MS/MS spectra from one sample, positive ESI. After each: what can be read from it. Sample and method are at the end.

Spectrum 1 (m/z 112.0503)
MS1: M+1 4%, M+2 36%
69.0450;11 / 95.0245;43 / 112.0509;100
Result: C4H6N3O+; most likely C4H5N3O as [M+H]+. No structure assigned. Estimated probability 1.00. Retention 14.6 min. Energy setting: 53.
Peak formulas, by exact mass: 69.0450 C3H5N2+ (loss of HNCO); 95.0245 C4H3N2O+ (loss of NH3); 112.0509 precursor
Candidates for C4H5N3O [M+H]+, with the chance of each: Cytosine, N=c1ccnc(O)[nH]1: 26%; 4-methanimidoyl-1,3-dihydroimidazol-2-one, N=Cc1c[nH]c(=O)[nH]1: 3%; not listed: 71%

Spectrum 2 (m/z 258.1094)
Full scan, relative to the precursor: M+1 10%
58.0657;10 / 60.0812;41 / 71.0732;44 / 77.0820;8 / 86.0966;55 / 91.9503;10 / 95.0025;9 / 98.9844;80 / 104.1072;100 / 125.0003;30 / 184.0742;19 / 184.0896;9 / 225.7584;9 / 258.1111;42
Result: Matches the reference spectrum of Glycero-3-phosphocholine. Formula C8H21NO6P, ion [M]+, structure C[N+](C)(C)CCOP(=O)(O)OCC(O)CO. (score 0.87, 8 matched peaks). Retention 14.9 min. Energy setting: 53.
Peak formulas, by exact mass: 58.0657 C3H8N+; 60.0812 C3H10N+; 86.0966 C5H12N+; 98.9844 H4O4P+; 104.1072 C5H14NO+; 125.0003 C2H6O4P+; 184.0742 C5H15NO4P+ (loss of C3H6O2); 258.1111 precursor

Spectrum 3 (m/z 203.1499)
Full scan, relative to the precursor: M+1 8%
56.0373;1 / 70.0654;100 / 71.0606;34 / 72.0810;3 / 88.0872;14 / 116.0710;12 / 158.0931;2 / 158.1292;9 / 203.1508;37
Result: Symmetric dimethylarginine, CN=C(NC)NCCCC(N)C(=O)O; C8H18N4O2, [M+H]+. No standard was run. Estimated probability 0.92. Retention 14.9 min. Energy setting: 53.
Peak formulas, by exact mass: 70.0654 C4H8N+; 71.0606 C3H7N2+; 88.0872 C3H10N3+; 116.0710 C5H10NO2+ (*CCCC(N)C(=O)O); 158.1292 C7H16N3O+ (loss of CH3NO); 203.1508 precursor
Candidates for C8H18N4O2 [M+H]+, with the chance of each: Symmetric dimethylarginine, CN=C(NC)NCCCC(N)C(=O)O: 92%; not listed: 8%

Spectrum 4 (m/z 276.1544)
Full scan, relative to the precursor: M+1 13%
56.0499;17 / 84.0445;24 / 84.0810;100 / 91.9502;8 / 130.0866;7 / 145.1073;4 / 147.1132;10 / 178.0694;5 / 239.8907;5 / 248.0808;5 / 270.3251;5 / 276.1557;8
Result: C11H22N3O5+; most likely C11H21N3O5 as [M+H]+. No structure assigned. Estimated probability 0.98. Retention 15.1 min. Energy setting: 53.
Peak formulas, by exact mass: 56.0499 C3H6N+; 84.0445 C4H6NO+; 84.0810 C5H10N+; 130.0866 C6H12NO2+; 147.1132 C6H15N2O2+; 276.1557 precursor
Candidates for C11H21N3O5 [M+H]+, with the chance of each: gamma-Glutamyllysine, NCCCCC(NC(=O)CCC(N)C(=O)O)C(=O)O: 18%; lysylglutamic acid, NCCCCC(N)C(=O)NC(CCC(=O)O)C(=O)O: 10%; H-Glu-Lys-OH, NCCCCC(NC(=O)C(N)CCC(=O)O)C(=O)O: 4%; NC(CCCCNC(=O)CCC(N)C(=O)O)C(=O)O: 4%; not listed: 64%

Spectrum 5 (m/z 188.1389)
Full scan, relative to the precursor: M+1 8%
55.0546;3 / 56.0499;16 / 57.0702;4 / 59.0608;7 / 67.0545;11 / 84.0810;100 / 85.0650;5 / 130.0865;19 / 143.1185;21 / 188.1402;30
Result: C8H17N3O2, seen as [M+H]+. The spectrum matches NIL, CC(N)=NCCCCC(N)C(=O)O (MSI level 2). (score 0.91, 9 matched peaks). Retention 15.2 min. Energy setting: 53.
Peak formulas, by exact mass: 55.0546 C4H7+; 56.0499 C3H6N+; 57.0702 C4H9+; 59.0608 C2H7N2+; 67.0545 C5H7+; 84.0810 C5H10N+; 85.0650 C5H9O+; 130.0865 C6H12NO2+ (*CCCCC(N)C(=O)O); 143.1185 C7H15N2O+ (loss of CH3NO); 188.1402 precursor

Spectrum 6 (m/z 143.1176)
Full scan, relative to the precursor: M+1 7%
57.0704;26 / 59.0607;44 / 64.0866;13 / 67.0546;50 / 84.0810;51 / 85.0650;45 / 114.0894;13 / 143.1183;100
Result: Ion formula C7H15N2O+; adduct and structure open. Estimated probability 1.00. Retention 15.3 min. Energy setting: 53.
Peak formulas, by exact mass: 57.0704 C4H9+ (loss of C3H6N2O); 59.0607 C2H7N2+ (loss of C5H8O); 67.0546 C5H7+ (loss of C2H8N2O); 84.0810 C5H10N+ (loss of C2H5NO); 85.0650 C5H9O+ (loss of C2H6N2); 143.1183 precursor

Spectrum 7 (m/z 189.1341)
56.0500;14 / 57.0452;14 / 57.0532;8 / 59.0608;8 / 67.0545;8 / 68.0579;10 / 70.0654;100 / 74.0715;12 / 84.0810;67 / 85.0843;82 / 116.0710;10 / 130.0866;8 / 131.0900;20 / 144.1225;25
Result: Ion formula C7H17N4O2+; adduct and structure open. Estimated probability 0.99. Retention 15.4 min. Energy setting: 53.
Peak formulas, by exact mass: 56.0500 C3H6N+; 57.0452 C2H5N2+; 59.0608 C2H7N2+; 67.0545 C5H7+; 70.0654 C4H8N+; 84.0810 C5H10N+; 116.0710 C5H10NO2+ (loss of C2H7N3); 130.0866 C6H12NO2+ (loss of CH5N3)

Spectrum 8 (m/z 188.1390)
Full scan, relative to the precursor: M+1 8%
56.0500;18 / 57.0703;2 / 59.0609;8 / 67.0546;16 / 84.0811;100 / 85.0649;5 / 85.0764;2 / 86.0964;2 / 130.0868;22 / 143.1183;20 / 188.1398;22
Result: Putatively NIL (C8H17N3O2, [M+H]+): CC(N)=NCCCCC(N)C(=O)O. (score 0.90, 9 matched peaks). Retention 15.6 min. Energy setting: 53.
Peak formulas, by exact mass: 56.0500 C3H6N+; 57.0703 C4H9+; 59.0609 C2H7N2+; 67.0546 C5H7+; 84.0811 C5H10N+; 85.0649 C5H9O+; 86.0964 C5H12N+; 130.0868 C6H12NO2+ (*CCCCC(N)C(=O)O); 143.1183 C7H15N2O+ (loss of CH3NO); 188.1398 precursor

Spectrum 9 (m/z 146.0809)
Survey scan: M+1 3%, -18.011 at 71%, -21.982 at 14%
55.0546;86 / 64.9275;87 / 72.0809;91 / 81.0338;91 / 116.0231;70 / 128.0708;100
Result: C6H12NO3+; most likely C6H11NO3 as [M+H]+. No structure assigned. Estimated probability 0.93. Retention 15.7 min. Energy setting: 53.
Peak formulas, by exact mass: 55.0546 C4H7+ (loss of C2H5NO3); 72.0809 C4H10N+ (loss of C2H2O3); 81.0338 C5H5O+ (loss of CH7NO2); 128.0708 C6H10NO2+ (loss of H2O)
Candidates for C6H11NO3 [M+H]+, with the chance of each: 3-amino-4-methyl-2-oxopentanoic acid, CC(C)C(N)C(=O)C(=O)O: 10%; 2-formamido-3-methylbutanoic acid, CC(C)C(NC=O)C(=O)O: 4%; not listed: 86%

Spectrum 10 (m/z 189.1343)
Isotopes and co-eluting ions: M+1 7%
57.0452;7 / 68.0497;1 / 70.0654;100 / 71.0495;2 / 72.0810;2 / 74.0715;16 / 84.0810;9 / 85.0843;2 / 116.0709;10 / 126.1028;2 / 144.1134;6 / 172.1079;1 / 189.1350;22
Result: C7H17N4O2+; most likely C7H16N4O2 as [M+H]+. No structure assigned. Estimated probability 1.00. Retention 15.8 min. Energy setting: 53.
Peak formulas, by exact mass: 57.0452 C2H5N2+; 70.0654 C4H8N+; 84.0810 C5H10N+; 116.0709 C5H10NO2+ (loss of C2H7N3); 144.1134 C6H14N3O+ (loss of CH3NO); 189.1350 precursor
Candidates for C7H16N4O2 [M+H]+, with the chance of each: N(5)-methyl-arginine, CN(CCCC(N)C(=O)O)C(=N)N: 11%; not listed: 89%

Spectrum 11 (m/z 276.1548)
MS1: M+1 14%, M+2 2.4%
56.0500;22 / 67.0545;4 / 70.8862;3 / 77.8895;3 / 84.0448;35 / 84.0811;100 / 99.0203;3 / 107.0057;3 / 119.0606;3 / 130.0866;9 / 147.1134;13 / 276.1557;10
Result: C11H22N3O5+; most likely C11H21N3O5 as [M+H]+. No structure assigned. Estimated probability 1.00. Retention 15.9 min. Energy setting: 53.
Peak formulas, by exact mass: 56.0500 C3H6N+; 84.0448 C4H6NO+; 84.0811 C5H10N+; 130.0866 C6H12NO2+; 147.1134 C6H15N2O2+; 276.1557 precursor
Candidates for C11H21N3O5 [M+H]+, with the chance of each: gamma-Glutamyllysine, NCCCCC(NC(=O)CCC(N)C(=O)O)C(=O)O: 22%; lysylglutamic acid, NCCCCC(N)C(=O)NC(CCC(=O)O)C(=O)O: 10%; H-Glu-Lys-OH, NCCCCC(NC(=O)C(N)CCC(=O)O)C(=O)O: 4%; NC(CCCCNC(=O)CCC(N)C(=O)O)C(=O)O: 4%; not listed: 60%

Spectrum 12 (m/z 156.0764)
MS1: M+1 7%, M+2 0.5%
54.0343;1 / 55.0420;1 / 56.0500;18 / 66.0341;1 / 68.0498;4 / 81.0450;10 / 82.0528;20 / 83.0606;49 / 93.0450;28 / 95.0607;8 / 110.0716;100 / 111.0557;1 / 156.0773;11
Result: Neutral formula C6H9N3O2 ([M+H]+); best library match histidine, SMILES NC(Cc1c[nH]cn1)C(=O)O. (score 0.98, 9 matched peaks). Retention 16.3 min. Energy setting: 53.
Peak formulas, by exact mass: 56.0500 C3H6N+; 68.0498 C4H6N+ (loss of C2H4N2O2); 81.0450 C4H5N2+ (*Cc1c[nH]cn1); 83.0606 C4H7N2+ (*Cc1c[nH]cn1); 93.0450 C5H5N2+ (loss of CH5NO2); 95.0607 C5H7N2+ (loss of CH3NO2); 110.0716 C5H8N3+ histidine immonium; 111.0557 C5H7N2O+ (loss of CH3NO); 156.0773 precursor

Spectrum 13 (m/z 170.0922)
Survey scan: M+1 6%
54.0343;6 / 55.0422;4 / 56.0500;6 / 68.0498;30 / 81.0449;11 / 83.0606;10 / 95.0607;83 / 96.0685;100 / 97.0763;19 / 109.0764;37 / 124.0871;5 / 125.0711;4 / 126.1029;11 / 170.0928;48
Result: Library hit: 3-methylhistidine; C7H11N3O2; [M+H]+; Cn1cncc1CC(N)C(=O)O. The isomer 1-Methyl-L-histidine (Cn1cnc(CC(N)C(=O)O)c1) fits about as well. Retention 16.5 min. Energy setting: 53.
Peak formulas, by exact mass: 54.0343 C3H4N+; 56.0500 C3H6N+; 68.0498 C4H6N+; 81.0449 C4H5N2+ (loss of C3H7NO2); 83.0606 C4H7N2+ (loss of C3H5NO2); 95.0607 C5H7N2+ (loss of C2H5NO2); 97.0763 C5H9N2+ (loss of C2H3NO2); 109.0764 C6H9N2+ (loss of CH3NO2); 125.0711 C6H9N2O+ (loss of CH3NO); 126.1029 C6H12N3+ (loss of CO2); 170.0928 precursor

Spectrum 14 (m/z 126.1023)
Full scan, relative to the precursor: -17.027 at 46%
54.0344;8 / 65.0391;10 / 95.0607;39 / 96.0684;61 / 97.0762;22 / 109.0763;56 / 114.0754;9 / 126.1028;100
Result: Level 2: 3-methylhistamine | C6H11N3 | [M+H]+ | Cn1cncc1CCN. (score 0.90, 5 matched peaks). Retention 16.6 min. Energy setting: 53.
Peak formulas, by exact mass: 54.0344 C3H4N+ (loss of C3H8N2); 95.0607 C5H7N2+ (loss of CH5N); 97.0762 C5H9N2+ (loss of CH3N); 109.0763 C6H9N2+ (loss of NH3); 126.1028 precursor

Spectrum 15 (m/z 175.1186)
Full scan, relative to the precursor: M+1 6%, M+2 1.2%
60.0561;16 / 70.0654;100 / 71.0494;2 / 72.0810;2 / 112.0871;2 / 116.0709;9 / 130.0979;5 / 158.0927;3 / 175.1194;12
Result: [M+H]+ of Arginine (C6H14N4O2); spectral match. N=C(N)NCCCC(N)C(=O)O. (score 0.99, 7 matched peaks). Retention 16.6 min. Energy setting: 53.
Peak formulas, by exact mass: 70.0654 C4H8N+; 71.0494 C4H7O+; 72.0810 C4H10N+; 112.0871 C5H10N3+ (loss of CH5NO2); 116.0709 C5H10NO2+ (*CCCC(N)C(=O)O); 130.0979 C5H12N3O+ (loss of CH3NO); 175.1194 precursor

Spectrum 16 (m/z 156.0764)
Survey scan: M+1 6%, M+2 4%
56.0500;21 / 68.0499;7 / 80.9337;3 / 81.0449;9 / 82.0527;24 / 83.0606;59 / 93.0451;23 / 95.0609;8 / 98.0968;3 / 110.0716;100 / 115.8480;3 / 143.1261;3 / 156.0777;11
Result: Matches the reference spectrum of histidine. Formula C6H9N3O2, ion [M+H]+, structure NC(Cc1c[nH]cn1)C(=O)O. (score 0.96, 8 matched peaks). Retention 16.7 min. Energy setting: 53.
Peak formulas, by exact mass: 56.0500 C3H6N+; 68.0499 C4H6N+ (loss of C2H4N2O2); 81.0449 C4H5N2+ (*Cc1c[nH]cn1); 83.0606 C4H7N2+ (*Cc1c[nH]cn1); 93.0451 C5H5N2+ (loss of CH5NO2); 95.0609 C5H7N2+ (loss of CH3NO2); 110.0716 C5H8N3+ histidine immonium; 156.0777 precursor

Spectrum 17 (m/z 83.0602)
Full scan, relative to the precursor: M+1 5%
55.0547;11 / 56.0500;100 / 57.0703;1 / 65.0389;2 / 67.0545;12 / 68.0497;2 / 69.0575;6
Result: Ion formula C4H7N2+; adduct and structure open. Possibly formed in the source. Estimated probability 0.97. Retention 16.8 min. Energy setting: 53.
Peak formulas, by exact mass: 56.0500 C3H6N+ (loss of HCN)

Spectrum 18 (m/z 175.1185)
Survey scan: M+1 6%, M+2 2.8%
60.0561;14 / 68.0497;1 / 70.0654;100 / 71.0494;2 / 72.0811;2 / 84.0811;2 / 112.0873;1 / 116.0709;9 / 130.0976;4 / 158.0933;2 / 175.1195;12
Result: Arginine, C6H14N4O2, [M+H]+, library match (level 2). SMILES N=C(N)NCCCC(N)C(=O)O. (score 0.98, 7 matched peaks). Retention 17.0 min. Energy setting: 53.
Peak formulas, by exact mass: 70.0654 C4H8N+; 71.0494 C4H7O+; 72.0811 C4H10N+; 112.0873 C5H10N3+ (loss of CH5NO2); 116.0709 C5H10NO2+ (*CCCC(N)C(=O)O); 130.0976 C5H12N3O+ (loss of CH3NO); 175.1195 precursor

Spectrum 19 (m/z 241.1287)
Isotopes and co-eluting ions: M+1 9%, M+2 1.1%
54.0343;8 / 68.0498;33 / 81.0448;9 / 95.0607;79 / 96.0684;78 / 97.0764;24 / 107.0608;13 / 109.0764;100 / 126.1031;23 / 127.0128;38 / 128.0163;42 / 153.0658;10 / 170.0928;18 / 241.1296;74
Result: Level 3: C10H16N4O3 | [M+H]+ | Anserine or isomer | Cn1cncc1CC(NC(=O)CCN)C(=O)O. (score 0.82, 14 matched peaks). Retention 17.1 min. Energy setting: 53.
Peak formulas, by exact mass: 54.0343 C3H4N+; 68.0498 C4H6N+; 81.0448 C4H5N2+; 95.0607 C5H7N2+; 97.0764 C5H9N2+; 107.0608 C6H7N2+; 109.0764 C6H9N2+; 126.1031 C6H12N3+; 153.0658 C7H9N2O2+ (loss of C3H8N2O); 170.0928 C7H12N3O2+ (loss of C3H5NO); 241.1296 precursor

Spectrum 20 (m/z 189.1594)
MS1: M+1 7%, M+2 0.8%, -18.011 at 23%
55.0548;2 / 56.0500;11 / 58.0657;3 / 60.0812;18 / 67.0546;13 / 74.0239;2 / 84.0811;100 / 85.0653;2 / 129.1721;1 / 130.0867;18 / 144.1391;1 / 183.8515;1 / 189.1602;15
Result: [M+H]+, C9H20N2O2, C(=O)([O-])C(N)CCCC[N+](C)(C)C, Nepsilon,nepsilon,nepsilon-trimethyllysine [level 2]. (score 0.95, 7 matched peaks). Retention 17.1 min. Energy setting: 53.
Peak formulas, by exact mass: 56.0500 C3H6N+; 60.0812 C3H10N+ protonated trimethylamine; 67.0546 C5H7+; 74.0239 C2H4NO2+; 84.0811 C5H10N+; 85.0653 C5H9O+; 130.0867 C6H12NO2+ (loss of C3H9N); 144.1391 C8H18NO+ (loss of CH3NO); 189.1602 precursor

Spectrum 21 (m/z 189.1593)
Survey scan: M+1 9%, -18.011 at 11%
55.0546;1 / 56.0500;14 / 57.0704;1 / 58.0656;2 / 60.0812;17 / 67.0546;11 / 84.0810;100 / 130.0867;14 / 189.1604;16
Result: Neutral formula C9H20N2O2 ([M+H]+); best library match Nepsilon,nepsilon,nepsilon-trimethyllysine, SMILES C[N+](C)(C)CCCCC(N)C(=O)[O-]. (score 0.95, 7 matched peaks). Retention 17.5 min. Energy setting: 53.
Peak formulas, by exact mass: 56.0500 C3H6N+; 57.0704 C4H9+; 58.0656 C3H8N+ dimethyliminium; 60.0812 C3H10N+ protonated trimethylamine; 67.0546 C5H7+; 84.0810 C5H10N+; 130.0867 C6H12NO2+ (loss of C3H9N); 189.1604 precursor

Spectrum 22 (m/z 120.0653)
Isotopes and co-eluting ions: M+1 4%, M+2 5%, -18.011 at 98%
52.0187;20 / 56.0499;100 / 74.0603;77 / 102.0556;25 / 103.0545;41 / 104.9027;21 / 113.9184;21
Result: C4H10NO3+; most likely C4H9NO3 as [M+H]+. No structure assigned. Estimated probability 0.94. Retention 17.6 min. Energy setting: 53.
Peak formulas, by exact mass: 52.0187 C3H2N+ (loss of CH8O3); 56.0499 C3H6N+ (loss of CH2O2 + H2O); 74.0603 C3H8NO+ (loss of CH2O2); 102.0556 C4H8NO2+ (loss of H2O)
Candidates for C4H9NO3 [M+H]+, with the chance of each: threonine, CC(O)C(N)C(=O)O: 37%; Homoserine, NC(CCO)C(=O)O: 6%; not listed: 57%

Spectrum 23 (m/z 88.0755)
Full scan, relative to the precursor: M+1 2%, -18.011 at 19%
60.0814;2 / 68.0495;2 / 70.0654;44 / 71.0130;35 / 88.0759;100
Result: C4H10NO+; most likely C4H9NO as [M+H]+. No structure assigned. Estimated probability 0.93. Retention 17.8 min. Energy setting: 53.
Peak formulas, by exact mass: 70.0654 C4H8N+ (loss of H2O); 88.0759 precursor
Candidates for C4H9NO [M+H]+, with the chance of each: 2-(1-Aziridinyl)ethanol, OCCN1CC1: 17%; pyrrolidin-3-ol, OC1CCNC1: 6%; Morpholine, C1COCCN1: 6%; 3-aminobutan-2-one, CC(=O)C(C)N: 4%; not listed: 67%

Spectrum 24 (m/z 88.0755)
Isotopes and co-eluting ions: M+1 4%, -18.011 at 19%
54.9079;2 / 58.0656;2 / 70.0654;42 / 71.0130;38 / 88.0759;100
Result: C4H10NO+; most likely C4H9NO as [M+H]+. No structure assigned. Estimated probability 0.93. Retention 18.2 min. Energy setting: 53.
Peak formulas, by exact mass: 58.0656 C3H8N+ (loss of CH2O); 70.0654 C4H8N+ (loss of H2O); 88.0759 precursor
Candidates for C4H9NO [M+H]+, with the chance of each: 2-(1-Aziridinyl)ethanol, OCCN1CC1: 17%; pyrrolidin-3-ol, OC1CCNC1: 6%; Morpholine, C1COCCN1: 6%; 3-aminobutan-2-one, CC(=O)C(C)N: 4%; not listed: 67%

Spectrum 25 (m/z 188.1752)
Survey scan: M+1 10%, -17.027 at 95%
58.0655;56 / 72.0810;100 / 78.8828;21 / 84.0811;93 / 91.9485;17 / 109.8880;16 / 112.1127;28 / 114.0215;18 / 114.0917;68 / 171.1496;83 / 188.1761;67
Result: [M+H]+ of N8-Acetylspermidine (C9H21N3O); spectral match. CC(O)=NCCCCNCCCN. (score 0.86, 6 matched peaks). Retention 19.7 min. Energy setting: 53.
Peak formulas, by exact mass: 58.0655 C3H8N+; 72.0810 C4H10N+; 84.0811 C5H10N+; 112.1127 C7H14N+ (loss of C2H8N2O); 114.0917 C6H12NO+ (*CCCCN=C(C)O); 171.1496 C9H19N2O+ (loss of NH3); 188.1761 precursor

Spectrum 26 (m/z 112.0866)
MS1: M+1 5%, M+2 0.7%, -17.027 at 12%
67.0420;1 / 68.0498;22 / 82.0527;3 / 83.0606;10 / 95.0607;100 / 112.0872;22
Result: C5H9N3, seen as [M+H]+. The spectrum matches Histamine, NCCc1c[nH]cn1 (MSI level 2). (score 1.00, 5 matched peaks). Retention 19.7 min. Energy setting: 53.
Peak formulas, by exact mass: 68.0498 C4H6N+ (loss of CH4N2); 83.0606 C4H7N2+ (loss of CH3N); 95.0607 C5H7N2+ (loss of NH3); 112.0872 precursor

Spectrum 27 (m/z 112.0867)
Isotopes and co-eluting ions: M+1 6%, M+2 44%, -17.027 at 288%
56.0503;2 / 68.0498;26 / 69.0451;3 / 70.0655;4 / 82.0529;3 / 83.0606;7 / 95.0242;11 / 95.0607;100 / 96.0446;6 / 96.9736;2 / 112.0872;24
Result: Histamine, NCCc1c[nH]cn1; C5H9N3, [M+H]+. No standard was run. Estimated probability 0.94. Retention 20.1 min. Energy setting: 53.
Peak formulas, by exact mass: 68.0498 C4H6N+ (loss of CH4N2); 70.0655 C4H8N+ (loss of CH2N2); 83.0606 C4H7N2+ (loss of CH3N); 95.0607 C5H7N2+ (loss of NH3); 112.0872 precursor
Candidates for C5H9N3 [M+H]+, with the chance of each: Histamine, NCCc1c[nH]cn1: 94%; not listed: 6%

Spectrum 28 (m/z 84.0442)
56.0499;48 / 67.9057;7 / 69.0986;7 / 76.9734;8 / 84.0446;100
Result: Ion formula C4H6NO+; adduct and structure open. Estimated probability 0.95. Retention 21.5 min. Energy setting: 53.
Peak formulas, by exact mass: 56.0499 C3H6N+ (loss of CO); 84.0446 precursor

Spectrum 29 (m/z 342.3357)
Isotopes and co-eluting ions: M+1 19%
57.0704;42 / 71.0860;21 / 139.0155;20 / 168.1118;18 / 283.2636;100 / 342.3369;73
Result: Ion formula C21H44NO2+; adduct and structure open. Estimated probability 0.98. Retention 27.7 min. Energy setting: 53.
Peak formulas, by exact mass: 57.0704 C4H9+; 71.0860 C5H11+; 283.2636 C18H35O2+ (loss of C3H9N); 342.3369 precursor
Candidates, with the chance of each: hexadecanoylcholine, CCCCCCCCCCCCCCCC(=O)OCC[N+](C)(C)C as [M]+: 38%; octadecyl 3-aminopropanoate, CCCCCCCCCCCCCCCCCCOC(=O)CCN as [M+H]+: 4%; not listed: 58%

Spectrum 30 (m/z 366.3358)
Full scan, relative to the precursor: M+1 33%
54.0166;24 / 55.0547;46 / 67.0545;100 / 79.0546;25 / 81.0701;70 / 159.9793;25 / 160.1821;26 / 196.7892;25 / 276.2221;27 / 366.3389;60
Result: Ion formula C23H44NO2+; adduct and structure open. Estimated probability 0.99. Retention 28.3 min. Energy setting: 53.
Peak formulas, by exact mass: 55.0547 C4H7+; 67.0545 C5H7+; 79.0546 C6H7+; 81.0701 C6H9+; 366.3389 precursor

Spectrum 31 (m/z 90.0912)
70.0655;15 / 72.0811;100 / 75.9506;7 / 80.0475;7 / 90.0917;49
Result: C4H12NO+; most likely C4H11NO as [M+H]+. No structure assigned. Estimated probability 0.90. Retention 28.6 min. Energy setting: 53.
Peak formulas, by exact mass: 72.0811 C4H10N+ (loss of H2O); 90.0917 precursor
Candidates for C4H11NO [M+H]+, with the chance of each: Dimethylethanolamine, CN(C)CCO: 41%; 2-(ethylamino)ethanol, CCNCCO: 10%; propan-2-yloxymethanamine, CC(C)OCN: 4%; not listed: 45%

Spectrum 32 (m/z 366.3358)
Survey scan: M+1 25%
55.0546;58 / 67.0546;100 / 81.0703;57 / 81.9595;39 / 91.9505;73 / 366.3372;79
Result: Ion formula C23H44NO2+; adduct and structure open. Estimated probability 0.97. Retention 28.7 min. Energy setting: 53.
Peak formulas, by exact mass: 55.0546 C4H7+; 67.0546 C5H7+; 81.0703 C6H9+; 366.3372 precursor

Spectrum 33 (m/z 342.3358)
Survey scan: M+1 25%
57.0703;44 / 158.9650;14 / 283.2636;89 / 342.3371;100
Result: Ion formula C21H44NO2+; adduct and structure open. Estimated probability 0.98. Retention 28.9 min. Energy setting: 53.
Peak formulas, by exact mass: 57.0703 C4H9+; 283.2636 C18H35O2+ (loss of C3H9N); 342.3371 precursor

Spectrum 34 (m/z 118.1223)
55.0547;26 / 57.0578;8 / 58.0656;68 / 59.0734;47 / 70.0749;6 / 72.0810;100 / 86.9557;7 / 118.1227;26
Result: Ion formula C6H16NO+; adduct and structure open. Estimated probability 1.00. Retention 29.3 min. Energy setting: 53.
Peak formulas, by exact mass: 55.0547 C4H7+ (loss of C2H9NO); 58.0656 C3H8N+ (loss of C3H8O); 72.0810 C4H10N+ (loss of C2H6O); 118.1227 precursor
Candidates for C6H16NO [M]+, with the chance of each: 2-methylcholine, CC(O)C[N+](C)(C)C: 10%; not listed: 90%

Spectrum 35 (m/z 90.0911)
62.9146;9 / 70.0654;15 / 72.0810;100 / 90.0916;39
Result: C4H12NO+; most likely C4H11NO as [M+H]+. No structure assigned. Estimated probability 0.91. Retention 29.8 min. Energy setting: 53.
Peak formulas, by exact mass: 72.0810 C4H10N+ (loss of H2O); 90.0916 precursor
Candidates for C4H11NO [M+H]+, with the chance of each: Dimethylethanolamine, CN(C)CCO: 41%; 2-(ethylamino)ethanol, CCNCCO: 10%; propan-2-yloxymethanamine, CC(C)OCN: 3%; not listed: 46%

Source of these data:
Species: Rattus norvegicus
Acquired on: Thermo Q Exactive Orbitrap
Sample metadata: material: serum; time: 3 weeks treatment; health: control (group housed); treatment: vehicle (saline); group: Control; chromatography: HILIC; SeQuant ZIC-HILIC (150 x 2.1mm,5um)
Study: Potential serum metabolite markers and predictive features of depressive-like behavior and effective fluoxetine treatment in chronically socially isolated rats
